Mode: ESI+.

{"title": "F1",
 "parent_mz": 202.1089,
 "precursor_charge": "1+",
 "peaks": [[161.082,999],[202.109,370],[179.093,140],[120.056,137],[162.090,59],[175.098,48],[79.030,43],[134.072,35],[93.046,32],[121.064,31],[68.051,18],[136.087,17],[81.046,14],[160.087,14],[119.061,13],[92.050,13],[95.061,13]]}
The ion is C10H12N5+. tR 85.5 min.
Peak formulas, by exact mass: 202.109: C10H12N5+ (precursor); 175.098: C9H11N4+ (HCN lost); 161.082: C8H9N4+ (C2H3N lost); 120.056: C6H6N3+ (C4H6N2 lost); 79.030: C4H3N2+

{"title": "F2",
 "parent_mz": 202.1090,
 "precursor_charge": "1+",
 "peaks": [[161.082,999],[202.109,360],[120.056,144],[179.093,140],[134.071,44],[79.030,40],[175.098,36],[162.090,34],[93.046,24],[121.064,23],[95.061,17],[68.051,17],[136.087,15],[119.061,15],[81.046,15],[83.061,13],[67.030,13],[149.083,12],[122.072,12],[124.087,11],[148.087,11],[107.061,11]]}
The ion is C10H12N5+. tR 85.5 min.
Peak formulas, by exact mass: 202.109: C10H12N5+ (precursor); 161.082: C8H9N4+ (C2H3N lost); 134.071: C7H8N3+ (C3H4N2 lost); 120.056: C6H6N3+ (C4H6N2 lost); 79.030: C4H3N2+

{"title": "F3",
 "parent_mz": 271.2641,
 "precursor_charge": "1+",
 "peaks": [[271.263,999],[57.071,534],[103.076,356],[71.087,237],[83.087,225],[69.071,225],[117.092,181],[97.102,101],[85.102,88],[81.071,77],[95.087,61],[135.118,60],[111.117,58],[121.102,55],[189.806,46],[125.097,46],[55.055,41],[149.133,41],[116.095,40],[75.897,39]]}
Ion C17H35O2+, likely [M+H]+ of C17H34O2; structure open. Class: Fatty Acyls. tR 85.6 min.
Peak formulas, by exact mass: 271.263: C17H35O2+ (precursor); 149.133: C11H17+; 135.118: C10H15+; 125.097: C8H13O+; 121.102: C9H13+; 117.092: C6H13O2+; 111.117: C8H15+; 103.076: C5H11O2+; 97.102: C7H13+; 95.087: C7H11+; 85.102: C6H13+; 83.087: C6H11+; 81.071: C6H9+; 71.087: C5H11+; 69.071: C5H9+; 57.071: C4H9+; 55.055: C4H7+
Ranked candidates for C17H34O2 [M+H]+: Methyl hexadecanoate, CCCCCCCCCCCCCCCC(=O)OC: 0.37; not listed: 0.63

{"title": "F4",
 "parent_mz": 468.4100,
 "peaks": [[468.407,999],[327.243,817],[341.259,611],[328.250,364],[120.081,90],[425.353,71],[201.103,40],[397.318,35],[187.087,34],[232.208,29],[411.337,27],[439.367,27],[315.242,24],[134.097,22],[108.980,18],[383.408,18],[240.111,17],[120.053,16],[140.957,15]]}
Unassigned. tR 85.5 min.

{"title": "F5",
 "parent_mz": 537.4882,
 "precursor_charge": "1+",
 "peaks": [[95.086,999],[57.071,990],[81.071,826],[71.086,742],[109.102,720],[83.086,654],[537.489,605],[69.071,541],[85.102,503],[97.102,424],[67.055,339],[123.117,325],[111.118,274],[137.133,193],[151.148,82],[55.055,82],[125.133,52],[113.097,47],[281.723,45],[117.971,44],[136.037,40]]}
Ion formula probably C34H65O4+. tR 85.5 min.
Peak formulas, by exact mass: 537.489: C34H65O4+ (precursor); 151.148: C11H19+; 137.133: C10H17+; 125.133: C9H17+; 123.117: C9H15+; 113.097: C7H13O+; 111.118: C8H15+; 109.102: C8H13+; 97.102: C7H13+; 95.086: C7H11+; 85.102: C6H13+; 83.086: C6H11+; 81.071: C6H9+; 71.086: C5H11+; 69.071: C5H9+; 67.055: C5H7+; 57.071: C4H9+; 55.055: C4H7+

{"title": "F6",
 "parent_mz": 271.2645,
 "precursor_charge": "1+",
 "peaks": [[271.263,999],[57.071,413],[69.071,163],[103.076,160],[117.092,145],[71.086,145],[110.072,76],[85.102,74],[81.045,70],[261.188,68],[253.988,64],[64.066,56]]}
Ion C17H35O2+, likely [M+H]+ of C17H34O2; structure open. Class: Fatty Acyls. tR 85.6 min.
Peak formulas, by exact mass: 271.263: C17H35O2+ (precursor); 117.092: C6H13O2+; 103.076: C5H11O2+; 85.102: C6H13+; 71.086: C5H11+; 69.071: C5H9+; 57.071: C4H9+

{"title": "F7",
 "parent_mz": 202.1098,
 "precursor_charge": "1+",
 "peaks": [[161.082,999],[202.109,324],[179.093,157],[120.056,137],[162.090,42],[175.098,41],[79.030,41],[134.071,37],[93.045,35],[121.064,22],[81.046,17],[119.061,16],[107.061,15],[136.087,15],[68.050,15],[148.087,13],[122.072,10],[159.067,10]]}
The ion is C10H12N5+. tR 85.6 min.
Peak formulas, by exact mass: 202.109: C10H12N5+ (precursor); 175.098: C9H11N4+ (HCN lost); 161.082: C8H9N4+ (C2H3N lost); 120.056: C6H6N3+ (C4H6N2 lost); 79.030: C4H3N2+

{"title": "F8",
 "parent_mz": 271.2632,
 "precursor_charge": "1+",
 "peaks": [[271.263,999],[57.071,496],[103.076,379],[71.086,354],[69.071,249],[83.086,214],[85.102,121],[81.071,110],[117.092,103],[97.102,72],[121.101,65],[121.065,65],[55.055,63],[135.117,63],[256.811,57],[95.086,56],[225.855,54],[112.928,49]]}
Ion C17H35O2+, likely [M+H]+ of C17H34O2; structure open. Class: Fatty Acyls. tR 85.5 min.
Peak formulas, by exact mass: 271.263: C17H35O2+ (precursor); 135.117: C10H15+; 121.101: C9H13+; 117.092: C6H13O2+; 103.076: C5H11O2+; 97.102: C7H13+; 95.086: C7H11+; 85.102: C6H13+; 83.086: C6H11+; 81.071: C6H9+; 71.086: C5H11+; 69.071: C5H9+; 57.071: C4H9+; 55.055: C4H7+
Ranked candidates for C17H34O2 [M+H]+: Methyl hexadecanoate, CCCCCCCCCCCCCCCC(=O)OC: 0.37; not listed: 0.63

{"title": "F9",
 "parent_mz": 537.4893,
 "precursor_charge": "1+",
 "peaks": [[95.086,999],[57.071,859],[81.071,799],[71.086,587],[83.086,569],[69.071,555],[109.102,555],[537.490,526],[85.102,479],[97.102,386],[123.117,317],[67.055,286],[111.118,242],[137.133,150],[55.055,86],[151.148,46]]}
Ion formula probably C34H65O4+. tR 85.4 min.
Peak formulas, by exact mass: 537.490: C34H65O4+ (precursor); 137.133: C10H17+; 123.117: C9H15+; 111.118: C8H15+; 109.102: C8H13+; 97.102: C7H13+; 95.086: C7H11+; 85.102: C6H13+; 83.086: C6H11+; 81.071: C6H9+; 71.086: C5H11+; 69.071: C5H9+; 67.055: C5H7+; 57.071: C4H9+; 55.055: C4H7+

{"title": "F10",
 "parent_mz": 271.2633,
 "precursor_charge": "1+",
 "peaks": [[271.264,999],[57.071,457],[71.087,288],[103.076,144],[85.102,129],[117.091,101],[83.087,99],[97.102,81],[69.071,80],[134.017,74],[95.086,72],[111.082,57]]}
Ion C17H35O2+, likely [M+H]+ of C17H34O2; structure open. Class: Fatty Acyls. tR 85.4 min.
Peak formulas, by exact mass: 271.264: C17H35O2+ (precursor); 117.091: C6H13O2+; 111.082: C7H11O+; 103.076: C5H11O2+; 97.102: C7H13+; 95.086: C7H11+; 85.102: C6H13+; 83.087: C6H11+; 71.087: C5H11+; 69.071: C5H9+; 57.071: C4H9+

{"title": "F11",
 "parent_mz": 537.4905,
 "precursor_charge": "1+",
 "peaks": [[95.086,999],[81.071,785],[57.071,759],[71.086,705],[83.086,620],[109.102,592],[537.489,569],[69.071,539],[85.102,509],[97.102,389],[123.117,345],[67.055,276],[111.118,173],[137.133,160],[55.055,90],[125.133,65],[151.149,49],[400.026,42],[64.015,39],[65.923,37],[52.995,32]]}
Ion formula probably C34H65O4+. tR 85.3 min.
Peak formulas, by exact mass: 537.489: C34H65O4+ (precursor); 151.149: C11H19+; 137.133: C10H17+; 125.133: C9H17+; 123.117: C9H15+; 111.118: C8H15+; 109.102: C8H13+; 97.102: C7H13+; 95.086: C7H11+; 85.102: C6H13+; 83.086: C6H11+; 81.071: C6H9+; 71.086: C5H11+; 69.071: C5H9+; 67.055: C5H7+; 57.071: C4H9+; 55.055: C4H7+

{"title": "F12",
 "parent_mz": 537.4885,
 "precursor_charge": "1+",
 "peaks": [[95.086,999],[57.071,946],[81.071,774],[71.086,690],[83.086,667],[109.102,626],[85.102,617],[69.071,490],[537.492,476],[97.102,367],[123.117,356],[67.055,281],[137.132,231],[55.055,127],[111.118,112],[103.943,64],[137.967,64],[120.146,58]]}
Ion formula probably C34H65O4+. tR 85.5 min.
Peak formulas, by exact mass: 537.492: C34H65O4+ (precursor); 137.132: C10H17+; 123.117: C9H15+; 111.118: C8H15+; 109.102: C8H13+; 97.102: C7H13+; 95.086: C7H11+; 85.102: C6H13+; 83.086: C6H11+; 81.071: C6H9+; 71.086: C5H11+; 69.071: C5H9+; 67.055: C5H7+; 57.071: C4H9+; 55.055: C4H7+

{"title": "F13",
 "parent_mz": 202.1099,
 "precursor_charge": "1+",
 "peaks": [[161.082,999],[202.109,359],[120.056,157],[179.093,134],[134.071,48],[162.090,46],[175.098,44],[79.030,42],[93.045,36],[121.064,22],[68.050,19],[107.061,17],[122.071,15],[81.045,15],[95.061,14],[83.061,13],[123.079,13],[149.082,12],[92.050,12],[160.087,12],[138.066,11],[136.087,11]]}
The ion is C10H12N5+. tR 85.7 min.
Peak formulas, by exact mass: 202.109: C10H12N5+ (precursor); 175.098: C9H11N4+ (HCN lost); 161.082: C8H9N4+ (C2H3N lost); 134.071: C7H8N3+ (C3H4N2 lost); 120.056: C6H6N3+ (C4H6N2 lost); 79.030: C4H3N2+

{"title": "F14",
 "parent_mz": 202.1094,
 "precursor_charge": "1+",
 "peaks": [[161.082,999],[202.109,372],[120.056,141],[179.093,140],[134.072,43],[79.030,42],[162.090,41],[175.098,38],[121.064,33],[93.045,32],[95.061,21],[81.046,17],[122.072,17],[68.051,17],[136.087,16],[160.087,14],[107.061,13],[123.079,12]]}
The ion is C10H12N5+. tR 85.5 min.
Peak formulas, by exact mass: 202.109: C10H12N5+ (precursor); 161.082: C8H9N4+ (C2H3N lost); 134.072: C7H8N3+ (C3H4N2 lost); 120.056: C6H6N3+ (C4H6N2 lost); 79.030: C4H3N2+

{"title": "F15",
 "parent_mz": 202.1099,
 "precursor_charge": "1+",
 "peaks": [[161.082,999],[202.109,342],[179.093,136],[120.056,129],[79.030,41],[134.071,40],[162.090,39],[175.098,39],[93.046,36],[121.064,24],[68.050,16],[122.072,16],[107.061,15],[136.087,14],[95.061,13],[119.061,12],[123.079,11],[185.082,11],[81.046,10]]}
The ion is C10H12N5+. tR 85.7 min.
Peak formulas, by exact mass: 202.109: C10H12N5+ (precursor); 161.082: C8H9N4+ (C2H3N lost); 134.071: C7H8N3+ (C3H4N2 lost); 120.056: C6H6N3+ (C4H6N2 lost); 79.030: C4H3N2+

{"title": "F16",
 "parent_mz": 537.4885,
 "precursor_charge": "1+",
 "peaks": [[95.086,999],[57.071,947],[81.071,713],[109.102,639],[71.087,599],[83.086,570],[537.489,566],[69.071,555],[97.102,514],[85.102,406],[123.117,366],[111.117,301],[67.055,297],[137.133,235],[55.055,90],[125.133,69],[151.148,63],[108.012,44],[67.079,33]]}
Ion formula probably C34H65O4+. tR 85.4 min.
Peak formulas, by exact mass: 537.489: C34H65O4+ (precursor); 151.148: C11H19+; 137.133: C10H17+; 125.133: C9H17+; 123.117: C9H15+; 111.117: C8H15+; 109.102: C8H13+; 97.102: C7H13+; 95.086: C7H11+; 85.102: C6H13+; 83.086: C6H11+; 81.071: C6H9+; 71.087: C5H11+; 69.071: C5H9+; 67.055: C5H7+; 57.071: C4H9+; 55.055: C4H7+

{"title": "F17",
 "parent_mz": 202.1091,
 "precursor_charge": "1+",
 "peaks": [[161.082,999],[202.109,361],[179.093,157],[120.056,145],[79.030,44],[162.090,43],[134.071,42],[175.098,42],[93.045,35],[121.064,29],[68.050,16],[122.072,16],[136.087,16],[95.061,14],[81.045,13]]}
The ion is C10H12N5+. tR 85.4 min.
Peak formulas, by exact mass: 202.109: C10H12N5+ (precursor); 175.098: C9H11N4+ (HCN lost); 161.082: C8H9N4+ (C2H3N lost); 134.071: C7H8N3+ (C3H4N2 lost); 120.056: C6H6N3+ (C4H6N2 lost); 79.030: C4H3N2+

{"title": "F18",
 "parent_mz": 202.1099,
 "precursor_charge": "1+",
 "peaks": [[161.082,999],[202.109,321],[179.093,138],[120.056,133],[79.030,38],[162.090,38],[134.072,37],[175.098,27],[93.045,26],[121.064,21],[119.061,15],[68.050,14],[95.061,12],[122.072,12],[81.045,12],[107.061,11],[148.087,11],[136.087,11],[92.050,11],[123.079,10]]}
The ion is C10H12N5+. tR 85.6 min.
Peak formulas, by exact mass: 202.109: C10H12N5+ (precursor); 161.082: C8H9N4+ (C2H3N lost); 120.056: C6H6N3+ (C4H6N2 lost)

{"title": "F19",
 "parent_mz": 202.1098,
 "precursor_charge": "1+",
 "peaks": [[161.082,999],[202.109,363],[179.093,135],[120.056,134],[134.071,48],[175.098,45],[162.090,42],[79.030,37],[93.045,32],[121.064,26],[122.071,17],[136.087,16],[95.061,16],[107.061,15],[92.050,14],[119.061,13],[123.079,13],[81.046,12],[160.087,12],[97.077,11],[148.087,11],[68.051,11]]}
The ion is C10H12N5+. tR 85.7 min.
Peak formulas, by exact mass: 202.109: C10H12N5+ (precursor); 161.082: C8H9N4+ (C2H3N lost); 134.071: C7H8N3+ (C3H4N2 lost); 120.056: C6H6N3+ (C4H6N2 lost)

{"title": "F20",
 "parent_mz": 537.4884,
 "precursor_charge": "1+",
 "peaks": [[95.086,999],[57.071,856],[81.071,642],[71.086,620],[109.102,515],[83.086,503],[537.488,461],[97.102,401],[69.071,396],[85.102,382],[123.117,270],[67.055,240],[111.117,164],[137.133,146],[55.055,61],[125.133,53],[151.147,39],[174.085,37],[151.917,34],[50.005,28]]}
Ion formula probably C34H65O4+. tR 85.4 min.
Peak formulas, by exact mass: 537.488: C34H65O4+ (precursor); 137.133: C10H17+; 125.133: C9H17+; 123.117: C9H15+; 111.117: C8H15+; 109.102: C8H13+; 97.102: C7H13+; 95.086: C7H11+; 85.102: C6H13+; 83.086: C6H11+; 81.071: C6H9+; 71.086: C5H11+; 69.071: C5H9+; 67.055: C5H7+; 57.071: C4H9+; 55.055: C4H7+

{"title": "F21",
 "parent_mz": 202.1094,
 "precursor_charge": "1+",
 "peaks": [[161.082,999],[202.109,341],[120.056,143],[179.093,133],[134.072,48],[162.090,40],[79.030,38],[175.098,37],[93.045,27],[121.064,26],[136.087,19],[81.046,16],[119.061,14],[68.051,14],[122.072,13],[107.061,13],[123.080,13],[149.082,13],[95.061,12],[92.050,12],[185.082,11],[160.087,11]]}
The ion is C10H12N5+. tR 85.4 min.
Peak formulas, by exact mass: 202.109: C10H12N5+ (precursor); 161.082: C8H9N4+ (C2H3N lost); 134.072: C7H8N3+ (C3H4N2 lost); 120.056: C6H6N3+ (C4H6N2 lost)

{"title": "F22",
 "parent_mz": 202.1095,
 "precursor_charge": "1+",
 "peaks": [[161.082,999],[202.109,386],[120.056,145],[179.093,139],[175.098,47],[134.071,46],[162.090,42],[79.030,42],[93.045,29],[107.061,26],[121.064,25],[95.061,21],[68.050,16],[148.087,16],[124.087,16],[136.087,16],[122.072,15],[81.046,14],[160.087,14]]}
The ion is C10H12N5+. tR 85.4 min.
Peak formulas, by exact mass: 202.109: C10H12N5+ (precursor); 175.098: C9H11N4+ (HCN lost); 161.082: C8H9N4+ (C2H3N lost); 134.071: C7H8N3+ (C3H4N2 lost); 120.056: C6H6N3+ (C4H6N2 lost); 79.030: C4H3N2+

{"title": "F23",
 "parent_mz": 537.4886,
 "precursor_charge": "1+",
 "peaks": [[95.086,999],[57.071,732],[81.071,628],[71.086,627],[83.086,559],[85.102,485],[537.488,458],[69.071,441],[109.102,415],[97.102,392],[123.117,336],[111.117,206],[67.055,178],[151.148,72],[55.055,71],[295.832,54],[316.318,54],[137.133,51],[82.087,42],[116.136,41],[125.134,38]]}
Ion formula probably C34H65O4+. tR 85.5 min.
Peak formulas, by exact mass: 537.488: C34H65O4+ (precursor); 151.148: C11H19+; 137.133: C10H17+; 123.117: C9H15+; 111.117: C8H15+; 109.102: C8H13+; 97.102: C7H13+; 95.086: C7H11+; 85.102: C6H13+; 83.086: C6H11+; 81.071: C6H9+; 71.086: C5H11+; 69.071: C5H9+; 67.055: C5H7+; 57.071: C4H9+; 55.055: C4H7+

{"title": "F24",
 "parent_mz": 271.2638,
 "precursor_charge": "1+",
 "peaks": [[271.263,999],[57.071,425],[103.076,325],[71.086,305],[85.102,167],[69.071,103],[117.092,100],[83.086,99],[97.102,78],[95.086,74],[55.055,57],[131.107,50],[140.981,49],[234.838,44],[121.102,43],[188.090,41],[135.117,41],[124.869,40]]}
Ion C17H35O2+, likely [M+H]+ of C17H34O2; structure open. Class: Fatty Acyls. tR 85.5 min.
Peak formulas, by exact mass: 271.263: C17H35O2+ (precursor); 135.117: C10H15+; 131.107: C7H15O2+; 121.102: C9H13+; 117.092: C6H13O2+; 103.076: C5H11O2+; 97.102: C7H13+; 95.086: C7H11+; 85.102: C6H13+; 83.086: C6H11+; 71.086: C5H11+; 69.071: C5H9+; 57.071: C4H9+; 55.055: C4H7+
Ranked candidates for C17H34O2 [M+H]+: Methyl hexadecanoate, CCCCCCCCCCCCCCCC(=O)OC: 0.37; not listed: 0.63

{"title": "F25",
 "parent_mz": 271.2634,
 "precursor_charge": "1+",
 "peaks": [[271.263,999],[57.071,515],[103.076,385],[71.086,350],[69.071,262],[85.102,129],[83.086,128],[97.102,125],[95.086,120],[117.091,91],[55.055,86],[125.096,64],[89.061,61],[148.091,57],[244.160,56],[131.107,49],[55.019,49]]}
Ion C17H35O2+, likely [M+H]+ of C17H34O2; structure open. Class: Fatty Acyls. tR 85.5 min.
Peak formulas, by exact mass: 271.263: C17H35O2+ (precursor); 131.107: C7H15O2+; 125.096: C8H13O+; 117.091: C6H13O2+; 103.076: C5H11O2+; 97.102: C7H13+; 95.086: C7H11+; 85.102: C6H13+; 83.086: C6H11+; 71.086: C5H11+; 69.071: C5H9+; 57.071: C4H9+; 55.055: C4H7+; 55.019: C3H3O+
Ranked candidates for C17H34O2 [M+H]+: Methyl hexadecanoate, CCCCCCCCCCCCCCCC(=O)OC: 0.37; not listed: 0.63

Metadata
Species: Streptomyces coelicolor
Instrument: Diones UltiMate 3000
Preparation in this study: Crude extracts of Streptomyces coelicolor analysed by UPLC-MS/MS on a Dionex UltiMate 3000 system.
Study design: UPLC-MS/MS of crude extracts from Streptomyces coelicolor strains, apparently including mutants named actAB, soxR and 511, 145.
Title: Streptomyces data August 2019
